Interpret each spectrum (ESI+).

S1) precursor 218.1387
201.1123	15	C10H17O4+ loss of NH3
183.1022	25	C10H15O3+ loss of H2O + NH3
174.0845	6
165.0914	98	C10H13O2+ loss of 2 H2O + NH3
156.0739	6
155.1070	58	C9H15O2+ loss of CH5NO2
137.0965	100	C9H13O+ loss of CH7NO3
125.0603	9	C7H9O2+ loss of C3H11NO2
121.1016	7	C9H13+ loss of CH7NO4
111.0447	6	C6H7O2+ loss of C4H13NO2
109.1018	43	C8H13+ loss of C2H7NO4
95.0862	12	C7H11+ loss of C3H9NO4
83.0500	8	C5H7O+ loss of C5H13NO3
81.0707	7	C6H9+ loss of C4H11NO4
Best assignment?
Composition C10H20NO4+; not identified further. Estimated probability 1.00. It comes off at 11.7 min.

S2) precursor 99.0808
99.0811	41	C6H11O+ precursor
87.0047	14
81.0707	95	C6H9+ loss of H2O
81.0343	7
79.0550	37
79.0189	6
71.0864	31	C5H11+ loss of CO
71.0500	100	C4H7O+ loss of C2H4
58.0661	6
57.0345	13	C3H5O+ loss of C3H6
56.9658	10
55.0553	21	C4H7+ loss of C2H4O
53.0396	10	C4H5+ loss of C2H6O
53.0032	28
Annotation?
Composition C6H11O+; not identified further. Class: Organooxygen compounds. Estimated probability 1.00. It comes off at 11.7 min.

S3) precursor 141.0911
141.0914	20	C8H13O2+ precursor
123.1173	11
123.0810	8	C8H11O+ loss of H2O
99.0811	6	C6H11O+ loss of C2H2O
95.0862	23	C7H11+ loss of CH2O2
95.0498	5	C6H7O+ loss of C2H6O
85.0291	100	C4H5O2+ loss of C4H8
83.0863	8	C6H11+ loss of C2H2O2
81.0707	21	C6H9+ loss of C2H4O2
67.0552	10	C5H7+ loss of C3H6O2
55.0552	4	C4H7+ loss of C4H6O2
Identity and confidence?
Composition C8H13O2+; not identified further. Estimated probability 1.00. It comes off at 11.7 min.

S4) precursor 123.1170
123.1172	55	C9H15+ precursor
108.0576	6
105.0704	5
105.0448	5
105.0340	10
95.0862	33	C7H11+ loss of C2H4
95.0498	37
81.0706	100	C6H9+ loss of C3H6
79.0550	65	C6H7+ loss of C3H8
67.0551	38	C5H7+ loss of C4H8
57.0709	5	C4H9+ loss of C5H6
55.0552	5	C4H7+ loss of C5H8
Best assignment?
Composition C9H15+; not identified further. Estimated probability 1.00. It comes off at 11.7 min.

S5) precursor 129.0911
129.0916	19	C7H13O2+ precursor
111.0811	14	C7H11O+ loss of H2O
111.0447	6
84.0451	4
83.0863	100	C6H11+ loss of CH2O2
83.0500	13	C5H7O+ loss of C2H6O
73.0657	13	C4H9O+ loss of C3H4O
71.0500	7	C4H7O+ loss of C3H6O
69.0708	56	C5H9+ loss of C2H4O2
59.0502	6	C3H7O+ loss of C4H6O
55.0552	45	C4H7+ loss of C3H6O2
Annotation?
Ion C7H13O2+, likely [M+H]+ of C7H12O2; structure open. Estimated probability 0.90. It comes off at 11.7 min.

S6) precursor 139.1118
139.1122	89	C9H15O+ precursor
121.1017	43	C9H13+ loss of H2O
121.0653	43
121.0402	24
121.0290	31
97.0655	52	C6H9O+ loss of C3H6
95.0863	64	C7H11+ loss of C2H4O
95.0499	77	C6H7O+ loss of C3H8
93.0706	100	C7H9+ loss of C2H6O
83.0500	45	C5H7O+ loss of C4H8
81.0707	24	C6H9+ loss of C3H6O
79.0551	28	C6H7+ loss of C3H8O
69.0708	32	C5H9+ loss of C4H6O
55.0553	24	C4H7+ loss of C5H8O
Best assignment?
Composition C9H15O+; not identified further. Estimated probability 1.00. It comes off at 11.7 min.

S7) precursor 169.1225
151.1122	10	C10H15O+ loss of H2O
151.0394	18
133.1016	11	C10H13+ loss of 2 H2O
127.0758	8	C7H11O2+ loss of C3H6
123.1172	14	C9H15+ loss of CH2O2
123.0809	44	C8H11O+ loss of C2H6O
111.0446	17	C6H7O2+ loss of C4H10
109.1017	34	C8H13+ loss of C2H4O2
109.0653	100	C7H9O+ loss of C3H8O
107.0862	16	C8H11+ loss of C2H6O2
95.0862	7	C7H11+ loss of C3H6O2
81.0707	46	C6H9+ loss of C4H8O2
69.0708	20	C5H9+ loss of C5H8O2
67.0552	6	C5H7+ loss of C5H10O2
What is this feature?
Composition C10H17O2+; not identified further. Estimated probability 1.00. It comes off at 11.7 min.

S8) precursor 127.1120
127.1122	16	C8H15O+ precursor
109.1018	63	C8H13+ loss of H2O
109.0654	51
109.0290	19
85.0656	24	C5H9O+ loss of C3H6
83.0500	12	C5H7O+ loss of C3H8
81.0707	100	C6H9+ loss of C2H6O
81.0344	12
79.0551	20	C6H7+ loss of C2H8O
71.0500	17	C4H7O+ loss of C4H8
69.0708	20	C5H9+ loss of C3H6O
67.0552	34	C5H7+ loss of C3H8O
57.0709	12	C4H9+ loss of C4H6O
57.0345	31	C3H5O+ loss of C5H10
Best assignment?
Ion C8H15O+, likely [M+H]+ of C8H14O; structure open. Estimated probability 0.94. It comes off at 11.8 min.

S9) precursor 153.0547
153.0550	100	C8H9O3+ precursor
135.1173	10
135.0808	14
125.0602	11	C7H9O2+ loss of CO
111.0811	22
111.0447	32	C6H7O2+ loss of C2H2O
107.0862	21
107.0498	9	C7H7O+ loss of CH2O2
97.0655	9	C6H9O+ loss of C2O2
95.0862	10
95.0499	18	C6H7O+ loss of C2H2O2
93.0706	28
83.0500	22	C5H7O+ loss of C3H2O2
79.0551	11	C6H7+ loss of C2H2O3
What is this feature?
Composition C8H9O3+; not identified further. Estimated probability 1.00. It comes off at 11.8 min.

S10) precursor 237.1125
219.1383	73
219.1028	79	C13H15O3+ loss of H2O
191.1071	84	C12H15O2+ loss of CH2O2
177.0917	92	C11H13O2+ loss of C2H4O2
173.1331	56
149.0967	63	C10H13O+ loss of C3H4O3
123.0810	62	C8H11O+ loss of C5H6O3
121.1018	64	C9H13+ loss of C4H4O4
111.0447	100	C6H7O2+ loss of C7H10O2
109.0655	63	C7H9O+ loss of C6H8O3
107.0862	55	C8H11+ loss of C5H6O4
95.0863	62	C7H11+ loss of C6H6O4
83.0499	73	C5H7O+ loss of C8H10O3
81.0707	69	C6H9+ loss of C7H8O4
Best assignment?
Composition C13H17O4+; not identified further. Estimated probability 0.98. It comes off at 11.8 min.

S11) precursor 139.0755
139.0757	85	C8H11O2+ precursor
121.1016	58
121.0652	49	C8H9O+ loss of H2O
121.0401	28
121.0288	32
111.0811	23	C7H11O+ loss of CO
97.0655	53	C6H9O+ loss of C2H2O
95.0862	70	C7H11+ loss of CO2
95.0498	75	C6H7O+ loss of C2H4O
93.0705	100	C7H9+ loss of CH2O2
83.0499	45	C5H7O+ loss of C3H4O
81.0707	27	C6H9+ loss of C2H2O2
79.0550	30	C6H7+ loss of C2H4O2
69.0708	35	C5H9+ loss of C3H2O2
Identity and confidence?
Composition C8H11O2+; not identified further. Estimated probability 1.00. It comes off at 11.8 min.

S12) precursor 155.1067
155.1071	9	C9H15O2+ precursor
137.0966	13	C9H13O+ loss of H2O
127.1122	5	C8H15O+ loss of CO
109.1018	100	C8H13+ loss of CH2O2
109.0653	11	C7H9O+ loss of C2H6O
97.0655	8	C6H9O+ loss of C3H6O
95.0863	34	C7H11+ loss of C2H4O2
95.0499	7	C6H7O+ loss of C3H8O
93.0707	7	C7H9+ loss of C2H6O2
81.0707	29	C6H9+ loss of C3H6O2
71.0500	5	C4H7O+ loss of C5H8O
69.0709	6	C5H9+ loss of C4H6O2
67.0552	34	C5H7+ loss of C4H8O2
57.0345	16	C3H5O+ loss of C6H10O
What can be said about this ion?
Composition C9H15O2+; not identified further. Estimated probability 1.00. It comes off at 11.8 min.

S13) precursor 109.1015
109.1018	95	C8H13+ precursor
87.0048	16
82.0739	4
81.0707	69	C6H9+ loss of C2H4
81.0343	56
79.0551	29	C6H7+ loss of C2H6
67.0552	100	C5H7+ loss of C3H6
55.0553	6	C4H7+ loss of C4H6
53.0396	6	C4H5+ loss of C4H8
Which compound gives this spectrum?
Composition C8H13+; not identified further. Estimated probability 0.97. It comes off at 11.8 min.

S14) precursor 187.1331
151.1122	36	C10H15O+ loss of 2 H2O
141.1278	19	C9H17O+ loss of CH2O2
141.0914	27	C8H13O2+ loss of C2H6O
133.1015	22	C10H13+ loss of 3 H2O
127.0758	28	C7H11O2+ loss of C3H8O
123.1173	89	C9H15+ loss of CH2O2 + H2O
109.1018	64	C8H13+ loss of C2H6O3
109.0654	45	C7H9O+ loss of C3H10O2
99.0811	22	C6H11O+ loss of C4H8O2
95.0863	23	C7H11+ loss of C3H8O3
85.0656	30	C5H9O+ loss of C5H10O2
81.0707	100	C6H9+ loss of C4H10O3
71.0500	37	C4H7O+ loss of C6H12O2
67.0552	32	C5H7+ loss of C5H12O3
Annotation?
Composition C10H19O3+; not identified further. Estimated probability 1.00. It comes off at 11.8 min.

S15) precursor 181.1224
181.1228	63	C11H17O2+ precursor
163.1121	20	C11H15O+ loss of H2O
163.0756	13
145.1016	7	C11H13+ loss of 2 H2O
139.0757	7	C8H11O2+ loss of C3H6
135.1173	18	C10H15+ loss of CH2O2
135.0809	15	C9H11O+ loss of C2H6O
123.1172	8	C9H15+ loss of C2H2O2
123.0810	100	C8H11O+ loss of C3H6O
121.1017	39	C9H13+ loss of C2H4O2
107.0862	19	C8H11+ loss of C3H6O2
95.0863	9	C7H11+ loss of C4H6O2
93.0706	13	C7H9+ loss of C4H8O2
81.0707	8	C6H9+ loss of C5H8O2
Identity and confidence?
Composition C11H17O2+; not identified further. Estimated probability 1.00. It comes off at 11.8 min.

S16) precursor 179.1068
179.1072	100	C11H15O2+ precursor
161.0967	25	C11H13O+ loss of H2O
161.0602	15
151.1123	15	C10H15O+ loss of CO
137.0965	21	C9H13O+ loss of C2H2O
137.0602	11	C8H9O2+ loss of C3H6
133.1016	15	C10H13+ loss of CH2O2
121.0654	9	C8H9O+ loss of C3H6O
119.0861	26	C9H11+ loss of C2H4O2
107.0863	10	C8H11+ loss of C3H4O2
105.0704	10	C8H9+ loss of C3H6O2
95.0862	9	C7H11+ loss of C4H4O2
91.0549	8	C7H7+ loss of C4H8O2
59.0502	14	C3H7O+ loss of C8H8O
Identity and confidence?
Composition C11H15O2+; not identified further. Estimated probability 1.00. It comes off at 11.8 min.

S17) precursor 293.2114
293.2117	52	C18H29O3+ precursor
275.2013	79	C18H27O2+ loss of H2O
203.0822	76
151.1122	85	C10H15O+ loss of C8H14O2
137.0965	68	C9H13O+ loss of C9H16O2
133.1016	49	C10H13+ loss of C8H16O3
123.0810	59	C8H11O+ loss of C10H18O2
119.0861	55	C9H11+ loss of C9H18O3
109.1017	59	C8H13+ loss of C10H16O3
107.0861	54	C8H11+ loss of C10H18O3
95.0862	100	C7H11+ loss of C11H18O3
95.0499	57	C6H7O+ loss of C12H22O2
93.0706	54	C7H9+
81.0707	54	C6H9+
What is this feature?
Composition C18H29O3+; not identified further. Estimated probability 0.99. It comes off at 11.8 min.

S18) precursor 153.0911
153.0912	79	C9H13O2+ precursor
135.0809	35	C9H11O+ loss of H2O
135.0445	43
125.0965	34	C8H13O+ loss of CO
125.0602	36	C7H9O2+ loss of C2H4
111.0810	100	C7H11O+ loss of C2H2O
111.0446	96	C6H7O2+ loss of C3H6
109.1017	31	C8H13+ loss of CO2
109.0653	84	C7H9O+ loss of C2H4O
107.0861	61	C8H11+ loss of CH2O2
95.0498	49	C6H7O+ loss of C3H6O
93.0706	74	C7H9+ loss of C2H4O2
83.0499	46	C5H7O+ loss of C4H6O
79.0551	29	C6H7+ loss of C3H6O2
Identity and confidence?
Composition C9H13O2+; not identified further. Estimated probability 0.94. It comes off at 11.8 min.

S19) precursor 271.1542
253.1438	19	C14H21O4+ loss of H2O
235.1333	37	C14H19O3+ loss of 2 H2O
229.1438	28	C12H21O4+ loss of C2H2O
217.1229	31	C14H17O2+ loss of 3 H2O
207.1385	27	C13H19O2+ loss of CH2O2 + H2O
193.1230	32	C12H17O2+ loss of C2H6O3
189.1279	21	C13H17O+ loss of CH6O4
183.1387	24	C11H19O2+ loss of C3H4O3
165.1278	100	C11H17O+ loss of C3H6O4
147.1172	53	C11H15+ loss of C3H8O5
123.0810	28	C8H11O+ loss of C6H12O4
115.0759	20	C6H11O2+ loss of C8H12O3
107.0861	19	C8H11+ loss of C6H12O5
95.0862	19	C7H11+ loss of C7H12O5
What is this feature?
Composition C14H23O5+; not identified further. Estimated probability 1.00. It comes off at 11.8 min.

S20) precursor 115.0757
115.0760	17	C6H11O2+ precursor
97.0655	35	C6H9O+ loss of H2O
75.0269	4
73.0657	17	C4H9O+ loss of C2H2O
70.0660	7
69.0708	100	C5H9+ loss of CH2O2
69.0344	5	C4H5O+ loss of C2H6O
59.0501	8	C3H7O+ loss of C3H4O
57.0345	6
55.0552	20	C4H7+ loss of C2H4O2
What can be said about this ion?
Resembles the [M+H]+ spectrum of Mevalolactone (CC1(O)CCOC(=O)C1, m/z 131.0703); the precursor differs by -O. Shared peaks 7, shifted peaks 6. That gives C6H10O2 ([M+H]+). Reads as one oxygen fewer (a deoxy form). The scaffold is a hypothesis. It comes off at 11.8 min.

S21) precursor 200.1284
200.1288	52	C10H18NO3+ precursor
182.1175	8	C10H16NO2+ loss of H2O
154.1230	100	C9H16NO+ loss of CH2O2
123.0811	6	C8H11O+ loss of C2H7NO2
89.0605	4	C4H9O2+ loss of C6H9NO
84.0816	16	C5H10N+ loss of C5H8O3
71.0500	25	C4H7O+ loss of C6H11NO2
Identity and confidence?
Composition C10H18NO3+; not identified further. Possibly formed in the source. Estimated probability 1.00. It comes off at 11.8 min.

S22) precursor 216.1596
216.1605	15	C11H22NO3+ precursor
199.1336	21	C11H19O3+ loss of NH3
198.1495	49	C11H20NO2+ loss of H2O
173.0814	76
155.0707	55
135.1172	15	C10H15+ loss of CH7NO3
122.0323	14
121.1017	48	C9H13+ loss of C2H9NO3
121.0289	13
111.0446	37	C6H7O2+ loss of C5H15NO
109.1017	26	C8H13+ loss of C3H9NO3
89.0605	12
67.0552	15	C5H7+ loss of C6H15NO3
62.0610	100	C2H8NO+ loss of C9H14O2
Annotation?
Composition C11H22NO3+; not identified further. Estimated probability 0.97. It comes off at 11.8 min.

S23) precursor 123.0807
123.0809	100	C8H11O+ precursor
108.0572	2
105.0703	2	C8H9+ loss of H2O
105.0341	4
95.0861	17	C7H11+ loss of CO
95.0498	15	C6H7O+ loss of C2H4
93.0706	2	C7H9+ loss of CH2O
81.0706	33	C6H9+ loss of C2H2O
79.0550	23	C6H7+ loss of C2H4O
79.0186	2	C5H3O+ loss of C3H8
67.0551	14	C5H7+ loss of C3H4O
57.0708	1	C4H9+ loss of C4H2O
55.0552	2	C4H7+ loss of C4H4O
Identity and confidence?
Composition C8H11O+; not identified further. Estimated probability 1.00. It comes off at 11.8 min.

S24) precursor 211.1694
193.1228	23
175.1486	100	C13H19+ loss of 2 H2O
151.1121	31	C10H15O+ loss of C3H8O
147.1172	19	C11H15+ loss of C2H8O2
135.1172	32	C10H15+ loss of C3H8O2
133.1015	96	C10H13+ loss of C3H10O2
123.0809	24	C8H11O+ loss of C5H12O
121.1016	47	C9H13+ loss of C4H10O2
119.0860	60
107.0861	21	C8H11+ loss of C5H12O2
105.0341	38
95.0862	30	C7H11+ loss of C6H12O2
93.0705	25	C7H9+ loss of C6H14O2
81.0707	17	C6H9+ loss of C7H14O2
Which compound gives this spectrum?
Ion C13H23O2+, likely [M+H]+ of C13H22O2; structure open. Estimated probability 0.93. It comes off at 11.8 min.

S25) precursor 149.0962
149.0966	100	C10H13O+ precursor
131.0860	26	C10H11+ loss of H2O
131.0496	11
121.1017	41	C9H13+ loss of CO
121.0654	10	C8H9O+ loss of C2H4
121.0290	10
107.0861	28	C8H11+ loss of C2H2O
107.0497	10	C7H7O+ loss of C3H6
105.0704	12	C8H9+ loss of C2H4O
93.0706	54	C7H9+ loss of C3H4O
91.0550	16	C7H7+ loss of C3H6O
81.0706	14	C6H9+ loss of C4H4O
79.0550	29	C6H7+ loss of C4H6O
73.0657	15	C4H9O+ loss of C6H4
Best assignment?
Composition C10H13O+; not identified further. Estimated probability 1.00. It comes off at 11.9 min.

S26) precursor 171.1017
153.1279	30
153.0914	49	C9H13O2+ loss of H2O
135.1173	38
125.0966	98	C8H13O+ loss of CH2O2
111.0810	100	C7H11O+ loss of C2H4O2
111.0446	23	C6H7O2+ loss of C3H8O
107.0862	51	C8H11+ loss of CH2O2 + H2O
97.1018	40	C7H13+ loss of C2H2O3
97.0655	35	C6H9O+ loss of C3H6O2
95.0862	27	C7H11+ loss of C2H4O3
93.0706	49	C7H9+ loss of C2H6O3
83.0863	57	C6H11+ loss of C3H4O3
69.0708	75	C5H9+ loss of C4H6O3
55.0552	34	C4H7+ loss of C5H8O3
Annotation?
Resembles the [M+H]+ spectrum of 6-[(2Z)-pent-2-en-1-yl]oxan-2-one (CCC=CCC1CCCC(=O)O1, m/z 169.1223); the precursor differs by +O -CH2. (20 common, 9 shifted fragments) Formula C9H14O3, [M+H]+. The scaffold is a hypothesis. It comes off at 11.9 min.

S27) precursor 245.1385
245.1386	60	C12H21O5+ precursor
227.1278	30	C12H19O4+ loss of H2O
181.1228	29	C11H17O2+ loss of CH2O2 + H2O
169.0864	25	C9H13O3+ loss of C3H8O2
163.1122	63	C11H15O+ loss of CH6O4
145.1016	20	C11H13+ loss of CH8O5
139.1122	63	C9H15O+ loss of C3H6O4
135.1173	33	C10H15+ loss of C2H6O5
121.1017	100	C9H13+ loss of C3H8O5
111.1174	20	C8H15+ loss of C4H6O5
109.0654	21	C7H9O+ loss of C5H12O4
95.0863	23	C7H11+ loss of C5H10O5
93.0706	23	C7H9+ loss of C5H12O5
81.0707	19	C6H9+ loss of C6H12O5
What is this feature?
Ion C12H21O5+, likely [M+H]+ of C12H20O5; structure open. Estimated probability 0.92. It comes off at 11.9 min.
Ranked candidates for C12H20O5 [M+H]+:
Pandangolide 1a, CC1CCCCCC(O)C(=O)C(O)CC(=O)O1: 9%
6-[5-(carboxymethyl)oxolan-2-yl]hexanoic acid, O=C(O)CCCCCC1CCC(CC(=O)O)O1: 5%
O=C(O)CCCCCCCC1OC(=O)CC1O: 3%
none of these: 83%

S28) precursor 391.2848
355.2640	60	C24H35O2+ loss of 2 H2O
313.1081	10
213.1645	13	C16H21+ loss of C8H18O4
159.1173	12	C12H15+
149.0238	100	C8H5O3+
135.1172	8	C10H15+
133.1015	9	C10H13+
121.1017	12	C9H13+
109.1017	13	C8H13+
107.0861	10	C8H11+
95.0862	13	C7H11+
81.0707	13	C6H9+
71.0864	13	C5H11+
57.0709	9	C4H9+
Identity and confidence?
Composition C24H39O4+; not identified further. Class: Steroids and steroid derivatives. Estimated probability 0.99. It comes off at 11.9 min.

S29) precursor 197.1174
197.1179	10	C11H17O3+ precursor
179.1073	18	C11H15O2+ loss of H2O
151.1122	11	C10H15O+ loss of CH2O2
139.0758	9	C8H11O2+ loss of C3H6O
137.0965	100	C9H13O+ loss of C2H4O2
137.0609	8	C8H9O2+ loss of C3H8O
121.1017	19	C9H13+ loss of C2H4O3
119.0861	13	C9H11+ loss of C2H6O3
109.1018	33	C8H13+ loss of C3H4O3
95.0862	61	C7H11+ loss of C4H6O3
93.0706	8	C7H9+ loss of C4H8O3
85.0656	12	C5H9O+ loss of C6H8O2
67.0552	9	C5H7+ loss of C6H10O3
57.0709	10	C4H9+ loss of C7H8O3
Annotation?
Composition C11H17O3+; not identified further. Estimated probability 1.00. It comes off at 11.9 min.

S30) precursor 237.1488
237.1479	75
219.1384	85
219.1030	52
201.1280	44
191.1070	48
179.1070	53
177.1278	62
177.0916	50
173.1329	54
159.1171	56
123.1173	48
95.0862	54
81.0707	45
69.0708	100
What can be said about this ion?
Unknown. It comes off at 11.9 min.

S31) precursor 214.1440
214.1443	11	C11H20NO3+ precursor
168.1384	5	C10H18NO+ loss of CH2O2
168.1107	5
122.1051	5
121.1016	6
116.0711	100	C5H10NO2+ loss of C6H10O
99.0811	11	C6H11O+ loss of C5H9NO2
71.0864	11	C5H11+ loss of C6H9NO3
70.0660	24	C4H8N+ loss of C7H12O3
Which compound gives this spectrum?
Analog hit: a known compound | CCCCCCCCCCCC(=O)N1CCCC1C(=O)O | [M+H]+ | delta -84.0939 | -C6H12. 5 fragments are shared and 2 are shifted. Ion C11H20NO3+, neutral C11H19NO3. The link is tentative. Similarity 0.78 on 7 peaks. It comes off at 11.9 min.

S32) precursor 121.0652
121.0655	51	C8H9O+ precursor
119.0861	9
105.0705	45
105.0452	8
103.0549	12	C8H7+ loss of H2O
95.0499	18	C6H7O+ loss of C2H2
93.0706	100	C7H9+ loss of CO
91.0550	25	C7H7+ loss of CH2O
84.9605	12
79.0551	49	C6H7+ loss of C2H2O
77.0394	4	C6H5+ loss of C2H4O
67.0552	14	C5H7+ loss of C3H2O
What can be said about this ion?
Composition C8H9O+; not identified further. Estimated probability 1.00. It comes off at 11.9 min.

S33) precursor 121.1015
121.1017	95	C9H13+ precursor
119.0861	6
105.0705	34	C8H9+ loss of CH4
105.0455	8
103.0549	11
95.0499	18
93.0705	100	C7H9+ loss of C2H4
91.0549	25	C7H7+ loss of C2H6
84.9605	11
79.0550	42	C6H7+ loss of C3H6
77.0394	5	C6H5+ loss of C3H8
67.0552	12	C5H7+ loss of C4H6
Best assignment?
Composition C9H13+; not identified further. Estimated probability 1.00. It comes off at 11.9 min.
Ranked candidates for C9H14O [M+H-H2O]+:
2-methylocta-3,5,7-trien-2-ol, C=CC=CC=CC(C)(C)O: 6%
nona-3,5,7-trien-2-ol, CC=CC=CC=CC(C)O: 6%
2,6-dimethylhept-5-en-3-yn-2-ol, CC(C)=CC#CC(C)(C)O: 4%
none of these: 84%

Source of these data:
Sample origin: Mus musculus
Instrument: Q-Exactive
Study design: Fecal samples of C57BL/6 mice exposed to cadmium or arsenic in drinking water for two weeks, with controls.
Sample: time: 2 weeks exposure; strain: C57BL/6; material: feces; medium: drinking water; method: nanoLC Q-Exactive positive DDA
Study: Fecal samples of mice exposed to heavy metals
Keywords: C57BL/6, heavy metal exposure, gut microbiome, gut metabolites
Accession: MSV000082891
